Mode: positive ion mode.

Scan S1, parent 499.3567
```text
81.0702 → 340 C6H9+
91.0542 → 236 C7H7+
93.0699 → 556 C7H9+
95.0855 → 479 C7H11+
105.0699 → 530 C8H9+
107.0854 → 492 C8H11+
109.1011 → 357 C8H13+
119.0856 → 999 C9H11+
121.1011 → 387 C9H13+
131.0858 → 435 C10H11+
133.1010 → 558 C10H13+
135.1169 → 246 C10H15+
143.0858 → 238 C11H11+
145.1011 → 824 C11H13+
157.1009 → 539 C12H13+
159.1169 → 406 C12H15+
169.1011 → 237 C13H13+
171.1166 → 249 C13H15+
173.1323 → 291 C13H17+
175.1483 → 233 C13H19+
183.1169 → 347 C14H15+
197.1321 → 350 C15H17+
```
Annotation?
Formula only (level 4): C35H46O2, [M+H]+. RT 514 s.

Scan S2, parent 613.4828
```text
79.0543 → 151 C6H7+
81.0701 → 347 C6H9+
93.0699 → 266 C7H9+
95.0856 → 430 C7H11+
105.0697 → 126 C8H9+
107.0853 → 185 C8H11+
109.1013 → 297 C8H13+
119.0856 → 209 C9H11+
121.1011 → 272 C9H13+
123.1164 → 142 C9H15+
131.0855 → 157 C10H11+
133.1009 → 191 C10H13+
135.1166 → 158 C10H15+
145.1012 → 214 C11H13+
159.1168 → 200 C12H15+
161.1328 → 193 C12H17+
173.1324 → 177 C13H17+
261.2209 → 144 C18H29O+
335.2579 → 196 C21H35O3+
337.2734 → 156 C21H37O3+
595.4730 → 182 C39H63O4+ (loss of H2O)
613.4821 → 999 C39H65O5+ precursor
```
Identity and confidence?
Ion formula C39H65O5+; adduct and structure open. Class: Glycerolipids. RT 523 s.

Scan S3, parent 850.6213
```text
81.0701 → 40 C6H9+
84.0809 → 91 C5H10N+
144.1018 → 188 C7H14NO2+
162.1126 → 89 C7H16NO3+
179.1432 → 53 C12H19O+
236.1492 → 999 C10H22NO5+
331.2635 → 118 C22H35O2+
502.3548 → 125 C30H48NO5+
520.3642 → 335 C30H50NO6+
538.3754 → 44 C30H52NO7+
548.3948 → 96 C32H54NO6+
566.4050 → 110 C32H56NO7+
850.6194 → 941 C52H84NO8+ precursor
```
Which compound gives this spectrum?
Level 4: C52H83NO8 | [M+H]+. RT 531 s.

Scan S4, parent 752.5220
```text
91.8689 → 107
142.9202 → 45
184.0733 → 335 C5H15NO4P+
236.1490 → 167 C10H22NO5+
252.1448 → 82
301.9706 → 44
345.0860 → 44
509.7870 → 56
576.4954 → 351
734.5814 → 186
752.5248 → 999 C42H75NO8P+ precursor
```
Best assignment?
Fragments are those of a phosphatidylcholine. Mass fits PC 34:5, C42H74NO8P, as [M+H]+. RT 538 s.

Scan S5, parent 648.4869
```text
81.0702 → 129 C6H9+
83.0856 → 91 C6H11+
93.0699 → 76 C7H9+
95.0856 → 149 C7H11+
97.1012 → 66 C7H13+
109.1013 → 73 C8H13+
124.0064 → 399 C2H6NO3S+
135.1167 → 50 C10H15+
147.1166 → 59 C11H15+
150.0220 → 243 C4H8NO3S+
152.0374 → 82 C4H10NO3S+
154.0171 → 158 C3H8NO4S+
164.0375 → 53 C5H10NO3S+
258.2424 → 86 C15H32NO2+
273.2578 → 57 C20H33+
290.2841 → 558 C20H36N+
292.3003 → 97 C20H38N+
372.2570 → 551 C20H38NO3S+
390.2674 → 999 C20H40NO4S+
530.4891 → 50
612.4652 → 228 C35H66NO5S+ (loss of 2 H2O)
630.4767 → 274 C35H68NO6S+ (loss of H2O)
```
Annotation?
C35H70NO7S+; most likely C35H69NO7S as [M+H]+. No structure assigned. RT 553 s.

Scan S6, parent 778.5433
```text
86.0966 → 129 C5H12N+
124.9996 → 47 C2H6O4P+
184.0732 → 999 C5H15NO4P+
236.1490 → 150 C10H22NO5+
778.5490 → 136
```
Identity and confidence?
C44H77NO8P+; most likely C44H76NO8P as [M+H]+. No structure assigned. Class: Glycerophospholipids. RT 554 s.

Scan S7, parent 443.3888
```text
81.0701 → 120 C6H9+
83.0858 → 86 C6H11+
85.1013 → 90 C6H13+
95.0855 → 224 C7H11+
97.0649 → 94 C6H9O+
107.0854 → 133 C8H11+
109.1013 → 266 C8H13+
111.0804 → 294 C7H11O+
119.0856 → 399 C9H11+
121.1012 → 112 C9H13+
123.1170 → 134 C9H15+
133.1015 → 150 C10H13+
135.1166 → 165 C10H15+
137.0961 → 160 C9H13O+
147.1167 → 225 C11H15+
161.1327 → 118 C12H17+
163.1114 → 82 C11H15O+
171.1169 → 303 C13H15+
317.2839 → 164 C22H37O+
407.3669 → 424 C30H47+ (loss of 2 H2O)
425.3776 → 999 C30H49O+ (loss of H2O)
443.3891 → 103 C30H51O2+ precursor
```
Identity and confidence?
C30H51O2+; most likely C30H50O2 as [M+H]+. No structure assigned. Class: Steroids and steroid derivatives. RT 557 s.

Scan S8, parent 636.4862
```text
81.0700 → 85 C6H9+
82.0653 → 54 C5H8N+
83.0854 → 54 C6H11+
93.0698 → 52 C7H9+
95.0856 → 95 C7H11+
97.1011 → 69 C7H13+
107.0856 → 81 C8H11+
109.1010 → 68 C8H13+
124.0063 → 454 C2H6NO3S+
135.1164 → 92 C10H15+
138.0222 → 65 C3H8NO3S+
150.0215 → 156 C4H8NO3S+
152.0379 → 73 C4H10NO3S+
154.0166 → 198 C3H8NO4S+
258.2430 → 109 C15H32NO2+
278.2841 → 608 C19H36N+
280.2990 → 46 C19H38N+
296.2955 → 60 C19H38NO+
360.2565 → 974 C19H38NO3S+
378.2670 → 999 C19H40NO4S+
600.4654 → 255 C34H66NO5S+ (loss of 2 H2O)
618.4760 → 316 C34H68NO6S+ (loss of H2O)
```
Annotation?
C34H70NO7S+; most likely C34H69NO7S as [M+H]+. No structure assigned. RT 566 s.

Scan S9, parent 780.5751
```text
144.1019 → 171 C7H14NO2+
162.1124 → 46 C7H16NO3+
236.1492 → 854 C10H22NO5+
478.3529 → 81 C28H48NO5+
496.3626 → 109 C28H50NO6+
502.3545 → 144 C30H48NO5+
520.3628 → 311 C30H50NO6+
780.5756 → 999 C48H78NO7+ precursor
```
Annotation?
[M+H]+ of DGTS 38:8, C48H77NO7 (rule-based lipid annotation). RT 579 s.

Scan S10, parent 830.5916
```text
86.0966 → 105
91.0542 → 41 C7H7+
91.8642 → 46
91.8687 → 62
93.0698 → 71 C7H9+
95.0855 → 40 C7H11+
100.1119 → 94 C6H14N+
144.1023 → 57 C7H14NO2+
184.0733 → 932
185.0771 → 72
236.1486 → 62 C10H22NO5+
323.9422 → 39
420.7265 → 41
520.3638 → 79 C30H50NO6+
528.3743 → 53
830.5930 → 999 C52H80NO7+ precursor
```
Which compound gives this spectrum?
Fragments are those of a DGTS or DGTA betaine lipid. Mass fits DGTS 42:11, C52H79NO7, as [M+H]+. RT 581 s.

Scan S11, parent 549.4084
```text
81.0700 → 496 C6H9+
93.0699 → 487 C7H9+
95.0855 → 839 C7H11+
105.0698 → 476 C8H9+
107.0855 → 583 C8H11+
109.1012 → 322 C8H13+
119.0855 → 999 C9H11+
121.1011 → 907 C9H13+
123.1167 → 535 C9H15+
133.0648 → 831 C9H9O+
133.1010 → 679 C10H13+
143.0856 → 385 C11H11+
145.1011 → 712 C11H13+
147.1167 → 584 C11H15+
157.1012 → 678 C12H13+
159.1169 → 326 C12H15+
171.1169 → 452 C13H15+
183.1166 → 333 C14H15+
195.1170 → 375 C15H15+
197.1323 → 408 C15H17+
203.1427 → 347 C14H19O+
209.1324 → 577 C16H17+
```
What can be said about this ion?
Tentative composition C40H53O+. Class: Prenol lipids. RT 582 s.

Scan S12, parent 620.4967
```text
81.0701 → 99 C6H9+
83.0858 → 74 C6H11+
95.0854 → 128 C7H11+
97.1011 → 59 C7H13+
109.1015 → 113 C8H13+
121.1011 → 57 C9H13+
123.1168 → 48 C9H15+
124.0063 → 509 C2H6NO3S+
135.1176 → 42 C10H15+
137.1323 → 46 C10H17+
158.9340 → 43
252.2692 → 118 C17H34N+
278.2837 → 131 C19H36N+
334.2412 → 999 C17H36NO3S+
352.2516 → 731 C17H38NO4S+
360.2574 → 275 C19H38NO3S+
378.2676 → 319 C19H40NO4S+
584.4709 → 262 C34H66NO4S+ (loss of 2 H2O)
602.4787 → 232 C34H68NO5S+ (loss of H2O)
```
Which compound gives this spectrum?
C34H70NO6S+; most likely C34H69NO6S as [M+H]+. No structure assigned. Class: Fatty Acyls. RT 593 s.
Possible structures for C34H69NO6S [M+H]+ (probability): Sulfobacin A, CC(C)CCCCCCCCCCCC(O)CC(=O)NC(CS(=O)(=O)O)C(O)CCCCCCCCCCCC(C)C (0.41); CCCCCCCCCCCCCCCC(O)C(=O)NC(CS(=O)(=O)O)C(O)CCCCCCCCCCCCCC (0.08); something else (0.51)

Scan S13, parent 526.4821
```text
91.8667 → 80
238.2539 → 234 C16H32N+
250.2529 → 999 C17H32N+
268.2626 → 116 C17H34NO+
329.9152 → 50
490.4614 → 119 C32H60NO2+ (loss of 2 H2O)
508.4720 → 78 C32H62NO3+ (loss of H2O)
```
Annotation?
Ion formula C32H64NO4+; adduct and structure open. RT 602 s.

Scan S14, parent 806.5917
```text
144.1017 → 169 C7H14NO2+
162.1126 → 46 C7H16NO3+
236.1492 → 999 C10H22NO5+
502.3512 → 84 C30H48NO5+
504.3684 → 105 C30H50NO5+
520.3621 → 152 C30H50NO6+
522.3782 → 243 C30H52NO6+
806.5919 → 744 C50H80NO7+ precursor
```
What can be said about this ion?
DGTS or DGTA betaine lipid; DGTS 40:9; C50H79NO7; [M+H]+. RT 607 s.

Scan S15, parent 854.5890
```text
85.0285 → 59 C4H5O2+
113.0598 → 78 C6H9O2+
142.1223 → 48 C8H16NO+
437.2661 → 93 C26H38NaO4+
465.2975 → 134
767.5217 → 999
780.5471 → 115
854.5883 → 366 C52H81NNaO7+ precursor
```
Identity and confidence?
Tentative composition C52H81NNaO7+. RT 614 s.

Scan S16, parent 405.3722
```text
85.1010 → 34 C6H13+
93.0699 → 123 C7H9+
95.0854 → 97 C7H11+
111.0802 → 102 C7H11O+
125.0967 → 28 C8H13O+
127.0749 → 56 C7H11O2+
139.0753 → 186 C8H11O2+
153.0912 → 134 C9H13O2+
167.1064 → 78 C10H15O2+
181.1216 → 89 C11H17O2+
195.1381 → 66 C12H19O2+
209.1532 → 58 C13H21O2+
265.2158 → 38 C17H29O2+
293.2469 → 28 C19H33O2+
307.2667 → 27
324.0087 → 25
405.3723 → 999 C27H49O2+ precursor
```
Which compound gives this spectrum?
Level 4: C27H49O2+. RT 637 s.

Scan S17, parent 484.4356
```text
83.0856 → 539 C6H11+
85.1012 → 288 C6H13+
97.1012 → 999 C7H13+
99.1168 → 83 C7H15+
111.1168 → 629 C8H15+
125.1321 → 283 C9H17+
140.1131 → 52
182.8022 → 57
191.9251 → 55
242.9634 → 61
```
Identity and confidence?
Tentative composition C29H58NO4+. RT 643 s.

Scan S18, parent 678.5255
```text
113.0596 → 86 C6H9O2+
115.0867 → 41
341.2684 → 57 C20H37O4+
363.2511 → 157
365.2627 → 52
456.2367 → 41
591.4592 → 999
598.1603 → 41
604.4927 → 217
613.3915 → 46
678.5267 → 474 C38H73NNaO7+ precursor
```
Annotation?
Tentative composition C38H73NNaO7+. RT 673 s.

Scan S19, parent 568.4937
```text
76.0395 → 957 C2H6NO2+
81.0700 → 247 C6H9+
83.0855 → 169 C6H11+
93.0700 → 48 C7H9+
95.0854 → 217 C7H11+
97.1013 → 158 C7H13+
107.0854 → 107 C8H11+
109.1014 → 154 C8H13+
111.1165 → 114 C8H15+
121.1010 → 209 C9H13+
123.1169 → 96 C9H15+
135.1165 → 199 C10H15+
149.1324 → 92 C11H17+
151.1474 → 45 C11H19+
163.1486 → 70 C12H19+
233.2263 → 158 C17H29+
251.2367 → 156 C17H31O+
280.2630 → 78 C18H34NO+
298.2729 → 86 C18H36NO2+
326.2689 → 999 C19H36NO3+
344.2790 → 296 C19H38NO4+
550.5187 → 93
```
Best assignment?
C34H66NO5+; most likely C34H65NO5 as [M+H]+. No structure assigned. Class: Carboxylic acids and derivatives. RT 677 s.
Possible structures for C34H65NO5 [M+H]+ (probability): CC(C)CCCCCCCCCCCC(=O)OC(CCCCCCCCCCCC(C)C)CC(=O)NCC(=O)O (0.48); something else (0.52)

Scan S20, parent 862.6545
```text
95.9580 → 47
122.0681 → 48
144.1021 → 185 C7H14NO2+
236.1490 → 999 C10H22NO5+
236.1710 → 87
377.3223 → 49 C28H41+
530.3820 → 74 C32H52NO5+
532.3960 → 77
548.3939 → 193 C32H54NO6+
550.4048 → 229
862.6546 → 680 C54H88NO7+ precursor
```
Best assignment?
[M+H]+ of DGTS 44:9, C54H87NO7 (rule-based lipid annotation). Sum composition; the individual chains are not resolved. RT 725 s.

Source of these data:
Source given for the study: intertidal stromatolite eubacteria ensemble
MS platform: Q Exactive
Preparation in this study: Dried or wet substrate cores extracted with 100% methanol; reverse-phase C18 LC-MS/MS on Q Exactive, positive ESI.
Time: day 1
Setting: Lower of pool
Material: stromatolite substrate core
Method: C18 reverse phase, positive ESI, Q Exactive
Extract: methanol (100%)
Core depth: top
Title: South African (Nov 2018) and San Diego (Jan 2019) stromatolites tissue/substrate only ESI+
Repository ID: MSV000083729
